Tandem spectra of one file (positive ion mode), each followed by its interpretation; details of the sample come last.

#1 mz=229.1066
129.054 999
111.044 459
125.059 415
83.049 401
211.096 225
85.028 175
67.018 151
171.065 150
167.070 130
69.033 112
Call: Ion formula C11H17O5+; adduct and structure open. Estimated probability 0.97. RT 86 s.
Fragment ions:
m/z 67.018 C4H3O+
m/z 69.033 C4H5O+
m/z 83.049 C5H7O+
m/z 85.028 C4H5O2+
m/z 111.044 C6H7O2+
m/z 125.059 C7H9O2+
m/z 129.054 C6H9O3+
m/z 167.070 C9H11O3+ (loss of C2H6O2)
m/z 171.065 C8H11O4+ (loss of C3H6O)
m/z 211.096 C11H15O4+ (loss of H2O)

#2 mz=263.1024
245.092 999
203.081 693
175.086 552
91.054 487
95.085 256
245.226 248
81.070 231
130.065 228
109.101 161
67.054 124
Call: Likely formula C13H14N2O4 ([M+H]+, ion C13H15N2O4+). Estimated probability 0.97. RT 92 s.
Chance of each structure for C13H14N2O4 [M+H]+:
O=C(O)CC1NC(=O)C(Cc2ccccc2)NC1=O 46%
something else 54%
Fragment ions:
m/z 67.054 C5H7+
m/z 81.070 C6H9+
m/z 91.054 C7H7+
m/z 95.085 C7H11+
m/z 130.065 C9H8N+
m/z 175.086 C10H11N2O+ (loss of C3H4O3)
m/z 203.081 C11H11N2O2+ (loss of C2H4O2)
m/z 245.092 C13H13N2O3+ (loss of H2O)

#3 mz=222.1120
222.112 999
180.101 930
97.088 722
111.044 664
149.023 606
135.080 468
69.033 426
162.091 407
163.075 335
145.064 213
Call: Ion formula C12H16NO3+; adduct and structure open. Estimated probability 0.98. RT 90 s.
Fragment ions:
m/z 69.033 C4H5O+
m/z 111.044 C6H7O2+
m/z 135.080 C9H11O+ (loss of C3H5NO2)
m/z 145.064 C10H9O+ (loss of C2H7NO2)
m/z 149.023 C8H5O3+ (loss of C4H11N)
m/z 162.091 C10H12NO+ (loss of C2H4O2)
m/z 163.075 C10H11O2+ (loss of C2H5NO)
m/z 180.101 C10H14NO2+ (loss of C2H2O)
m/z 222.112 C12H16NO3+ precursor

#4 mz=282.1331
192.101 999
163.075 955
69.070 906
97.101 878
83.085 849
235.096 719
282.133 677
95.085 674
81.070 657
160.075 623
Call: Ion formula C14H20NO5+; adduct and structure open. Estimated probability 0.92. RT 94 s.
Fragment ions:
m/z 69.070 C5H9+
m/z 81.070 C6H9+
m/z 83.085 C6H11+
m/z 95.085 C7H11+
m/z 97.101 C7H13+
m/z 160.075 C10H10NO+
m/z 163.075 C10H11O2+
m/z 192.101 C11H14NO2+ (loss of C3H6O3)
m/z 235.096 C13H15O4+ (loss of CH5NO)
m/z 282.133 C14H20NO5+ precursor

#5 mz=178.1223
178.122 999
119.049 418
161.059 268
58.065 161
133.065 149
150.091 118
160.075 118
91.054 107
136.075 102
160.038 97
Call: Ion formula C11H16NO+; adduct and structure open. Estimated probability 0.96. RT 93 s.
Chance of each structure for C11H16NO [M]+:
(2-formylphenyl)methyl-trimethylazanium, C[N+](C)(C)Cc1ccccc1C=O 25%
trimethyl(phenacyl)azanium, C[N+](C)(C)CC(=O)c1ccccc1 4%
(3-formylphenyl)methyl-trimethylazanium, C[N+](C)(C)Cc1cccc(C=O)c1 3%
something else 68%
Fragment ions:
m/z 58.065 C3H8N+
m/z 91.054 C7H7+ (loss of C4H9NO)
m/z 119.049 C8H7O+ (loss of C3H9N)
m/z 133.065 C9H9O+ (loss of C2H7N)
m/z 136.075 C8H10NO+ (loss of C3H6)
m/z 150.091 C9H12NO+ (loss of C2H4)
m/z 178.122 C11H16NO+ precursor

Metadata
Organism: Alternaria
Acquired on: Q Exactive
This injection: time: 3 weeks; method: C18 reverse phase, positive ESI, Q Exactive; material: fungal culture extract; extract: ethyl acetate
Data set: Chemical and Genetic Fungal Diversity
